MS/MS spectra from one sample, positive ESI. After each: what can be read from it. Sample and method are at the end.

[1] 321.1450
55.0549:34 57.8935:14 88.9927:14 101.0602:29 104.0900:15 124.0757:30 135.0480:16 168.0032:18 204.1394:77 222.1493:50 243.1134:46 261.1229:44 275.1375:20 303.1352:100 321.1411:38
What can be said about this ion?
Ion formula C16H21N2O5+; adduct and structure open. Confidence 0.98. It comes off at 2.9 min.
Assigned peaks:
  55.0549: C4H7+
  101.0602: C5H9O2+
  124.0757: C7H10NO+
  204.1394: C13H18NO+
  222.1493: C13H20NO2+ (loss of C3HNO3)
  243.1134: C14H15N2O2+ (loss of C2H6O3)
  261.1229: C14H17N2O3+ (loss of C2H4O2)
  303.1352: C16H19N2O4+ (loss of H2O)

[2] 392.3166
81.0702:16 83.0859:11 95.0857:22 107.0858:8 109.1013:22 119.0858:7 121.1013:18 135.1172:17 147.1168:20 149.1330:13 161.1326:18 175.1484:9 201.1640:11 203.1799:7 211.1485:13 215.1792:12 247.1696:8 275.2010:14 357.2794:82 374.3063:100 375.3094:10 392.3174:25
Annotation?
Ion formula C24H42NO3+; adduct and structure open. Confidence 1.00. It comes off at 4.6 min.
Assigned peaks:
  81.0702: C6H9+
  83.0859: C6H11+
  95.0857: C7H11+
  107.0858: C8H11+
  109.1013: C8H13+
  119.0858: C9H11+
  121.1013: C9H13+
  135.1172: C10H15+
  147.1168: C11H15+
  149.1330: C11H17+
  161.1326: C12H17+
  175.1484: C13H19+
  201.1640: C15H21+
  203.1799: C15H23+
  211.1485: C16H19+
  215.1792: C16H23+
  247.1696: C16H23O2+
  275.2010: C18H27O2+
  357.2794: C24H37O2+ (loss of H2O + NH3)
  374.3063: C24H40NO2+ (loss of H2O)
  392.3174: C24H42NO3+ (precursor)

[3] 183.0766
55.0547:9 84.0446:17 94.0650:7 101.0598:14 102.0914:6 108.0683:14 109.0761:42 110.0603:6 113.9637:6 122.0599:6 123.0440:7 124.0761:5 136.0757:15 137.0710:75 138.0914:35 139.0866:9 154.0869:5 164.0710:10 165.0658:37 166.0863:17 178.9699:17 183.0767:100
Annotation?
C8H11N2O3+; most likely C8H10N2O3 as [M+H]+. No structure assigned. Confidence 0.93. It comes off at 0.6 min.
Assigned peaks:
  55.0547: C4H7+
  84.0446: C4H6NO+ (loss of C4H5NO2)
  94.0650: C6H8N+ (loss of C2H3NO3)
  101.0598: C5H9O2+ (loss of C3H2N2O)
  108.0683: C6H8N2+•
  109.0761: C6H9N2+ (loss of C2H2O3)
  110.0603: C6H8NO+ (loss of C2H3NO2)
  122.0599: C7H8NO+ (loss of CH3NO2)
  123.0440: C7H7O2+ (loss of CH4N2O)
  124.0761: C7H10NO+ (loss of CHNO2)
  137.0710: C7H9N2O+ (loss of CH2O2)
  139.0866: C7H11N2O+ (loss of CO2)
  165.0658: C8H9N2O2+ (loss of H2O)
  183.0767: C8H11N2O3+ (precursor)

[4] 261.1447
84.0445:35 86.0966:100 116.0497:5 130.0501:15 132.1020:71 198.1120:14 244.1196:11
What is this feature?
[M+H]+ of gamma-Glutamylleucine (C11H20N2O5); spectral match. CC(C)CC(N=C(O)CCC(N)C(=O)O)C(=O)O Isomers are not excluded. It comes off at 1.0 min.
Assigned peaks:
  84.0445: C4H6NO+
  86.0966: C5H12N+
  130.0501: C5H8NO3+
  132.1020: C6H14NO2+
  198.1120: C10H16NO3+ (loss of CH5NO2)

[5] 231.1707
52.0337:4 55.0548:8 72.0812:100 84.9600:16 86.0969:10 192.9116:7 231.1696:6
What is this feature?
C11H23N2O3+; most likely C11H22N2O3 as [M+H]+. No structure assigned. Confidence 0.98. It comes off at 1.1 min.
Candidates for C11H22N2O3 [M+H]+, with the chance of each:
  0.08 Valylleucine, CC(C)CC(NC(=O)C(N)C(C)C)C(=O)O
  0.05 ValylIsoleucine, CCC(C)C(NC(=O)C(N)C(C)C)C(=O)O
  0.87 other
Assigned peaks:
  55.0548: C4H7+
  72.0812: C4H10N+
  86.0969: C5H12N+
  231.1696: C11H23N2O3+ (precursor)

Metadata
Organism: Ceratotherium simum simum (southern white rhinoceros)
Instrument: Q Exactive
Preparation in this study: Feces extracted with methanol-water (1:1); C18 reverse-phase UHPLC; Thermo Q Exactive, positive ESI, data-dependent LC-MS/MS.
Sample: latitude and longitude as deposited: 32.88 N, 117.23 W; sex: female; health: healthy; extract: methanol-water (1:1); material: feces; method: C18 reverse phase, positive ESI, Q Exactive; setting: zoo
Project: SD Zoo - Rhino fecal samples 2019
Tags: Rhino, fecal
Accession: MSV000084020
